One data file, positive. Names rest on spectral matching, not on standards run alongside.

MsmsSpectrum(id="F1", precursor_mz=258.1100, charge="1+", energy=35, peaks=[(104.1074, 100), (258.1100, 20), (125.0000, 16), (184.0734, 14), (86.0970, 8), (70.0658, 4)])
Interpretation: Glycero-3-phosphocholine, C8H20NO6P, [M+H]+, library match (level 2). SMILES C[N+](C)(C)CCOP(=O)([O-])OCC(O)CO. Class: Lipids and lipid-like molecules / Glycerophospholipids. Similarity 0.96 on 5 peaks. RT = 7.8 min.
Assigned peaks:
- 258.1100: precursor
- 184.0734: C5H15NO4P+ (C3H6O2 lost)
- 125.0000: C2H6O4P+
- 104.1074: C5H14NO+
- 86.0970: C5H12N+

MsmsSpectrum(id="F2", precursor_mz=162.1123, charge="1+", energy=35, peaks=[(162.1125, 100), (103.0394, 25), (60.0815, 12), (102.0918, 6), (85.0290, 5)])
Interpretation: Composition C7H16NO3+; not identified further. RT = 7.9 min.
Assigned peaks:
- 162.1125: precursor
- 103.0394: C4H7O3+ (C3H9N lost)
- 102.0918: C5H12NO+ (C2H4O2 lost)
- 85.0290: C4H5O2+ (C3H11NO lost)
- 60.0815: C3H10N+

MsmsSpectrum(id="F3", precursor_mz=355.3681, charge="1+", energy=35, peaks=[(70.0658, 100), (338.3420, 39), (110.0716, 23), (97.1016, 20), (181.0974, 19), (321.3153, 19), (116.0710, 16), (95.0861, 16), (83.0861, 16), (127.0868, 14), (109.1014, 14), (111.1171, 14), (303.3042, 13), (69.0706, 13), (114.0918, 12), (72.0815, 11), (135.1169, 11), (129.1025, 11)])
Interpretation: Tentative composition C22H47N2O+. RT = 7.8 min.
Assigned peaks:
- 338.3420: C22H44NO+ (NH3 lost)
- 135.1169: C10H15+
- 129.1025: C6H13N2O+
- 114.0918: C6H12NO+
- 111.1171: C8H15+
- 109.1014: C8H13+
- 97.1016: C7H13+
- 95.0861: C7H11+
- 83.0861: C6H11+
- 72.0815: C4H10N+
- 70.0658: C4H8N+
- 69.0706: C5H9+

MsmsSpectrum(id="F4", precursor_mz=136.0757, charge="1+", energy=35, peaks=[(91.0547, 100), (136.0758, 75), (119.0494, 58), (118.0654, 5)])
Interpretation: Composition C8H10NO+; not identified further. May be an in-source fragment. RT = 7.8 min.
Assigned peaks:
- 136.0758: precursor
- 119.0494: C8H7O+ (NH3 lost)
- 118.0654: C8H8N+ (H2O lost)
- 91.0547: C7H7+ (CH3NO lost)

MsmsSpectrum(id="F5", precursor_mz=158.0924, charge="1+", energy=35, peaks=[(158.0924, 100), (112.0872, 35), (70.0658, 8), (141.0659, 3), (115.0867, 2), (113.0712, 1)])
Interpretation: C6H12N3O2+; most likely C6H11N3O2 as [M+H]+. No structure assigned. Likely class: Carboxylic acids and derivatives. RT = 7.9 min.
Candidates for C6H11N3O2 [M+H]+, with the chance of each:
- 0.26 2-amino-5-(cyanoamino)pentanoic acid, N#CNCCCC(N)C(=O)O
- 0.23 NC1=NCCCC(C(=O)O)N1
- 0.04 2-amino-2-(propyliminomethylimino)acetic acid, CCCN=CN=C(N)C(=O)O
- 0.47 none of these
Assigned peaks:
- 158.0924: precursor
- 141.0659: C6H9N2O2+ (NH3 lost)
- 115.0867: C5H11N2O+ (HNCO lost)
- 113.0712: C5H9N2O+ (CH3NO lost)
- 112.0872: C5H10N3+ (CH2O2 lost)
- 70.0658: C4H8N+ (C2H4N2O2 lost)

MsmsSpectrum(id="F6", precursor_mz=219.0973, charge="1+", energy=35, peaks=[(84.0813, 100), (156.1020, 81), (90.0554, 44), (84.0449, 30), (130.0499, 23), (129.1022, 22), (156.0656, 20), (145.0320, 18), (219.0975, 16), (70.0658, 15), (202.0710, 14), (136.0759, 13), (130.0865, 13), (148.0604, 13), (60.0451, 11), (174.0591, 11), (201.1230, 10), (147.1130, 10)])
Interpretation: C8H15N2O5+; most likely C8H14N2O5 as [M+H]+. No structure assigned. Likely class: Carboxylic acids and derivatives. RT = 7.9 min.
Candidates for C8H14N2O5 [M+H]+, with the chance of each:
- 0.11 CC(NC(=O)CCC(N)C(=O)O)C(=O)O
- 0.89 none of these
Assigned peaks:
- 219.0975: precursor
- 202.0710: C8H12NO5+ (NH3 lost)
- 156.0656: C7H10NO3+ (CH5NO2 lost)
- 148.0604: C5H10NO4+ (C3H5NO lost)
- 147.1130: C6H15N2O2+ (C2O3 lost)
- 130.0865: C6H12NO2+ (C2H3NO3 lost)
- 130.0499: C5H8NO3+ (C3H7NO2 lost)
- 129.1022: C6H13N2O+ (C2H2O4 lost)
- 90.0554: C3H8NO2+
- 84.0813: C5H10N+
- 84.0449: C4H6NO+
- 70.0658: C4H8N+
- 60.0451: C2H6NO+

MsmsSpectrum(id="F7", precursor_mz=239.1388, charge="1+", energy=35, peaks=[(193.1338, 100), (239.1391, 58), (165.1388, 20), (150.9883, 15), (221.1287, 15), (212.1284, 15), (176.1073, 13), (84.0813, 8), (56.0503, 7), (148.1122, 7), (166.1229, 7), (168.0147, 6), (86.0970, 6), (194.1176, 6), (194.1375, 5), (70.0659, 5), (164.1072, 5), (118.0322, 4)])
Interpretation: Composition C12H19N2O3+; not identified further. RT = 7.8 min.
Candidates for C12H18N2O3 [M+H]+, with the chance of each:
- 0.04 O=C(O)C1C2CNCC(C2)C2CCCC(=O)N21
- 0.04 2-amino-6-(2-formyl-5-methylpyrrol-1-yl)hexanoic acid, Cc1ccc(C=O)n1CCCCC(N)C(=O)O (in silico)
- 0.03 O=C(O)C1CC2(CN1)CC1(CCCC1)NC2=O
- 0.89 none of these
Assigned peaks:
- 239.1391: precursor
- 221.1287: C12H17N2O2+ (H2O lost)
- 212.1284: C11H18NO3+ (HCN lost)
- 194.1176: C11H16NO2+ (CH3NO lost)
- 193.1338: C11H17N2O+ (CH2O2 lost)
- 176.1073: C11H14NO+ (CH5NO2 lost)
- 166.1229: C10H16NO+ (C2H3NO2 lost)
- 165.1388: C10H17N2+ (C2H2O3 lost)
- 164.1072: C10H14NO+ (C2H5NO2 lost)
- 148.1122: C10H14N+ (C2H5NO3 lost)
- 86.0970: C5H12N+
- 84.0813: C5H10N+
- 70.0659: C4H8N+
- 56.0503: C3H6N+

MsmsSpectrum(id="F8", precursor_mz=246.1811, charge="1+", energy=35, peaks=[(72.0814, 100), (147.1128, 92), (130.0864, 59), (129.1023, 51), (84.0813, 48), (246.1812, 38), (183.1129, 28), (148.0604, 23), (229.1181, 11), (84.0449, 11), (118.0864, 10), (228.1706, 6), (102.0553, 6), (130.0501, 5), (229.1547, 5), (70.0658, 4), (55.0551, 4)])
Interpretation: Composition C11H24N3O3+; not identified further. RT = 7.9 min.
Assigned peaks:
- 246.1812: precursor
- 229.1547: C11H21N2O3+ (NH3 lost)
- 228.1706: C11H22N3O2+ (H2O lost)
- 183.1129: C9H15N2O2+ (C2H9NO lost)
- 147.1128: C6H15N2O2+ (C5H9NO lost)
- 130.0864: C6H12NO2+
- 130.0501: C5H8NO3+
- 129.1023: C6H13N2O+
- 118.0864: C5H12NO2+
- 102.0553: C4H8NO2+
- 84.0813: C5H10N+
- 84.0449: C4H6NO+
- 72.0814: C4H10N+
- 70.0658: C4H8N+
- 55.0551: C4H7+

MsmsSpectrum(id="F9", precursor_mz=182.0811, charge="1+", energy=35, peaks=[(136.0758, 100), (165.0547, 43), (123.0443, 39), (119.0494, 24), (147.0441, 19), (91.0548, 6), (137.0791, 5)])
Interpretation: Level 2: Tyrosine | C9H11NO3 | [M+H]+ | NC(Cc1ccc(O)cc1)C(=O)O. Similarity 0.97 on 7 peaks. RT = 7.8 min.
Assigned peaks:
- 165.0547: C9H9O3+ (NH3 lost)
- 147.0441: C9H7O2+ (H2O + NH3 lost)
- 136.0758: C8H10NO+ (CH2O2 lost)
- 123.0443: C7H7O2+ (C2H5NO lost)
- 119.0494: C8H7O+ (CH5NO2 lost)
- 91.0548: C7H7+ (C2H5NO3 lost)

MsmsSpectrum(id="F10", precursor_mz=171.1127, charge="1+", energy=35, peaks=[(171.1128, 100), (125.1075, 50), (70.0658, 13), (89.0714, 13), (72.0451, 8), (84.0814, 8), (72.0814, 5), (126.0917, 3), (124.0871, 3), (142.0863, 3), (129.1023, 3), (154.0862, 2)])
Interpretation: C8H15N2O2+; most likely C8H14N2O2 as [M+H]+. No structure assigned. RT = 7.9 min.
Assigned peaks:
- 171.1128: precursor
- 154.0862: C8H12NO2+ (NH3 lost)
- 142.0863: C7H12NO2+ (CH3N lost)
- 129.1023: C6H13N2O+ (C2H2O lost)
- 126.0917: C7H12NO+ (CH3NO lost)
- 125.1075: C7H13N2+ (CH2O2 lost)
- 89.0714: C3H9N2O+ (C5H6O lost)
- 84.0814: C5H10N+ (C3H5NO2 lost)
- 72.0814: C4H10N+ (C4H5NO2 lost)
- 72.0451: C3H6NO+ (C5H9NO lost)
- 70.0658: C4H8N+

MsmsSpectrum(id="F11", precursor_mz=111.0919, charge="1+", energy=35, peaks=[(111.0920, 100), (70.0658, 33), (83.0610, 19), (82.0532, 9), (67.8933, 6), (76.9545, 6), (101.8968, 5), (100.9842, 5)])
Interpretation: Composition C6H11N2+; not identified further. RT = 7.8 min.
Assigned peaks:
- 111.0920: precursor
- 83.0610: C4H7N2+ (C2H4 lost)
- 70.0658: C4H8N+ (C2H3N lost)

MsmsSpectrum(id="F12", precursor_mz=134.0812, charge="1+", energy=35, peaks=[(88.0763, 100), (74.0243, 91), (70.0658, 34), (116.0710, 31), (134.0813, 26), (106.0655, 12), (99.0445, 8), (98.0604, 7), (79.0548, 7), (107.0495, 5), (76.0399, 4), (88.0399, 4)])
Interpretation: C5H12NO3+; most likely C5H11NO3 as [M+H]+. No structure assigned. Likely class: Carboxylic acids and derivatives. RT = 7.9 min.
Candidates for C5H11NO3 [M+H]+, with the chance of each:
- 0.13 2-amino-4-hydroxypentanoic acid, CC(O)CC(N)C(=O)O
- 0.04 CCC(O)C(N)C(=O)O
- 0.04 2-Amino-4-hydroxy-3-methylbutanoic acid, CC(CO)C(N)C(=O)O
- 0.04 NC(CCCO)C(=O)O
- 0.75 none of these
Assigned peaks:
- 134.0813: precursor
- 116.0710: C5H10NO2+ (H2O lost)
- 99.0445: C5H7O2+ (H2O + NH3 lost)
- 98.0604: C5H8NO+ (2 H2O lost)
- 88.0763: C4H10NO+ (CH2O2 lost)
- 88.0399: C3H6NO2+ (C2H6O lost)
- 76.0399: C2H6NO2+ (C3H6O lost)
- 74.0243: C2H4NO2+ (C3H8O lost)
- 70.0658: C4H8N+ (CH2O2 + H2O lost)

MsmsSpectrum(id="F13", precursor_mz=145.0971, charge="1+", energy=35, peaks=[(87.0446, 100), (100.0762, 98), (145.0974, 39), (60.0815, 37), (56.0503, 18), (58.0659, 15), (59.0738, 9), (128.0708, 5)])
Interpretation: Composition C6H13N2O2+; not identified further. RT = 7.8 min.
Assigned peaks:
- 145.0974: precursor
- 128.0708: C6H10NO2+ (NH3 lost)
- 100.0762: C5H10NO+ (CH3NO lost)
- 87.0446: C4H7O2+ (C2H6N2 lost)
- 60.0815: C3H10N+ (C3H3NO2 lost)
- 58.0659: C3H8N+ (C3H5NO2 lost)
- 56.0503: C3H6N+ (C3H7NO2 lost)

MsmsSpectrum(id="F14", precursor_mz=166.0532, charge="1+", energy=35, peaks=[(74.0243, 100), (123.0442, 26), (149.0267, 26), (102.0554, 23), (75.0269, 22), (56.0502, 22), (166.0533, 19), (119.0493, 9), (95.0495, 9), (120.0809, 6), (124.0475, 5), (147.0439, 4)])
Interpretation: [M+H]+, C5H11NO3S, C[S+]([O-])CCC(N)C(=O)O, Methionine sulfoxide [level 2]. Compound class: Organic acids and derivatives / Carboxylic acids and derivatives. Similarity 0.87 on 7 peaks. RT = 7.9 min.
Assigned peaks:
- 166.0533: precursor
- 149.0267: C5H9O3S+ (NH3 lost)
- 102.0554: C4H8NO2+ (piece *CCC(N)C(=O)O)
- 74.0243: C2H4NO2+ (C3H8OS lost)
- 56.0502: C3H6N+

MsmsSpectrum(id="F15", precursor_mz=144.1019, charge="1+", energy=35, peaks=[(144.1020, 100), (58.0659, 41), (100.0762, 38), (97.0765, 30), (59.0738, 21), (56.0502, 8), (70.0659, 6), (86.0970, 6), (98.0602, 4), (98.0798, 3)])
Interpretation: Composition C7H14NO2+; not identified further. RT = 7.8 min.
Candidates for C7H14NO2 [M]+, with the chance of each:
- 0.14 (2-ethenoxy-2-oxoethyl)-trimethylazanium, C=COC(=O)C[N+](C)(C)C
- 0.10 trimethyl-(2-oxooxolan-3-yl)azanium, C[N+](C)(C)C1CCOC1=O
- 0.10 CC(=O)C(=O)C[N+](C)(C)C (in silico)
- 0.66 none of these
Assigned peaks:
- 144.1020: precursor
- 100.0762: C5H10NO+ (C2H4O lost)
- 98.0602: C5H8NO+ (C2H6O lost)
- 86.0970: C5H12N+ (C2H2O2 lost)
- 70.0659: C4H8N+ (C3H6O2 lost)
- 58.0659: C3H8N+ (C4H6O2 lost)
- 56.0502: C3H6N+ (C4H8O2 lost)

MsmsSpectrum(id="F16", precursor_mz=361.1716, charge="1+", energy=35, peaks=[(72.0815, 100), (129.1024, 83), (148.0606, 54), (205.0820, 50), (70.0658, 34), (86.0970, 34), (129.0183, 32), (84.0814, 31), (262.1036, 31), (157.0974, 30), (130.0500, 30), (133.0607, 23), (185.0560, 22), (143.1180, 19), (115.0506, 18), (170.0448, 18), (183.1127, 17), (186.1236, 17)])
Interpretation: C14H25N4O7+; most likely C14H24N4O7 as [M+H]+. No structure assigned. Likely class: Polypeptides. RT = 7.9 min.
Candidates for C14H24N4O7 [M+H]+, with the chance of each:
- 0.15 CC(C)C(N)C(=O)NCC(=O)NCC(=O)NC(CCC(=O)O)C(=O)O (in silico)
- 0.85 none of these
Assigned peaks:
- 262.1036: C9H16N3O6+ (C5H9NO lost)
- 205.0820: C7H13N2O5+
- 186.1236: C8H16N3O2+
- 185.0560: C7H9N2O4+
- 183.1127: C9H15N2O2+
- 170.0448: C7H8NO4+
- 157.0974: C7H13N2O2+
- 148.0606: C5H10NO4+
- 143.1180: C7H15N2O+
- 133.0607: C4H9N2O3+
- 130.0500: C5H8NO3+
- 129.1024: C6H13N2O+
- 129.0183: C5H5O4+
- 115.0506: C4H7N2O2+
- 86.0970: C5H12N+
- 84.0814: C5H10N+
- 72.0815: C4H10N+
- 70.0658: C4H8N+

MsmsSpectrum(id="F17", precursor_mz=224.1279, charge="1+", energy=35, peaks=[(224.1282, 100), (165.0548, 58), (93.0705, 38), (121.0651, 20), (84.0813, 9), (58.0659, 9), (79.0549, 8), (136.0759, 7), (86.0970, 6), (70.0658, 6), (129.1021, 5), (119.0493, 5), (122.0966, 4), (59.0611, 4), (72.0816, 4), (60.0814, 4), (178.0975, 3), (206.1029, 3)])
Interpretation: Composition C12H18NO3+; not identified further. RT = 7.8 min.
Assigned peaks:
- 224.1282: precursor
- 165.0548: C9H9O3+ (C3H9N lost)
- 136.0759: C8H10NO+ (C4H8O2 lost)
- 122.0966: C8H12N+
- 121.0651: C8H9O+
- 119.0493: C8H7O+
- 93.0705: C7H9+
- 86.0970: C5H12N+
- 84.0813: C5H10N+
- 79.0549: C6H7+
- 72.0816: C4H10N+
- 70.0658: C4H8N+
- 60.0814: C3H10N+
- 58.0659: C3H8N+

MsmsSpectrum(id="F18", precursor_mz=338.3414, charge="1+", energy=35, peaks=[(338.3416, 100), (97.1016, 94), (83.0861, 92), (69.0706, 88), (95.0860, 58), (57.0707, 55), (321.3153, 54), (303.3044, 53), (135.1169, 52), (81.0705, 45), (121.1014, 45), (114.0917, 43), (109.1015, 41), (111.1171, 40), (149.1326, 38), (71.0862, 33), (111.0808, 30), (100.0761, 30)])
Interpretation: Composition C22H44NO+; not identified further. Likely class: Fatty Acyls. RT = 7.8 min.
Assigned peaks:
- 338.3416: precursor
- 321.3153: C22H41O+ (NH3 lost)
- 303.3044: C22H39+ (H2O + NH3 lost)
- 149.1326: C11H17+
- 135.1169: C10H15+
- 121.1014: C9H13+
- 114.0917: C6H12NO+
- 111.1171: C8H15+
- 111.0808: C7H11O+
- 109.1015: C8H13+
- 100.0761: C5H10NO+
- 97.1016: C7H13+
- 95.0860: C7H11+
- 83.0861: C6H11+
- 81.0705: C6H9+
- 71.0862: C5H11+
- 69.0706: C5H9+
- 57.0707: C4H9+

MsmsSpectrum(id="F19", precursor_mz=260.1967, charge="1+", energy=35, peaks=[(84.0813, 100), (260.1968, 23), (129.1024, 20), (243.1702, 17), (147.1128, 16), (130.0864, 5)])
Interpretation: H-Lys-Leu-OH, C12H25N3O3, [M+H]+, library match (level 2). SMILES CC(C)CC(NC(=O)C(N)CCCCN)C(=O)O Isomers are not excluded. RT = 7.9 min.
Assigned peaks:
- 260.1968: precursor
- 243.1702: C12H23N2O3+ (NH3 lost)
- 147.1128: C6H15N2O2+
- 130.0864: C6H12NO2+
- 129.1024: C6H13N2O+
- 84.0813: C5H10N+

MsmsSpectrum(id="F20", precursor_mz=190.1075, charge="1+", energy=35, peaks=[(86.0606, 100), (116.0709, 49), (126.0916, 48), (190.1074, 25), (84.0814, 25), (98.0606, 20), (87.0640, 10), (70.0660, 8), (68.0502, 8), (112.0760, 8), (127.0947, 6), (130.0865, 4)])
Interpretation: Composition C8H16NO4+; not identified further. Likely class: Carboxylic acids and derivatives. RT = 7.8 min.
Assigned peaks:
- 190.1074: precursor
- 130.0865: C6H12NO2+ (C2H4O2 lost)
- 126.0916: C7H12NO+ (CH2O2 + H2O lost)
- 116.0709: C5H10NO2+ (C3H6O2 lost)
- 112.0760: C6H10NO+ (C2H6O3 lost)
- 98.0606: C5H8NO+ (C3H8O3 lost)
- 86.0606: C4H8NO+
- 84.0814: C5H10N+
- 70.0660: C4H8N+
- 68.0502: C4H6N+

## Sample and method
Organism or sample type: Bacteroides thetaiotaomicron
Instrument: Thermo Q-Exactive HF
Time: 24 h
Strain: ATCC 29148
Material: microbial cells
Treatment: 13C-labelled inulin tracer
Method: HILIC-HRMS
This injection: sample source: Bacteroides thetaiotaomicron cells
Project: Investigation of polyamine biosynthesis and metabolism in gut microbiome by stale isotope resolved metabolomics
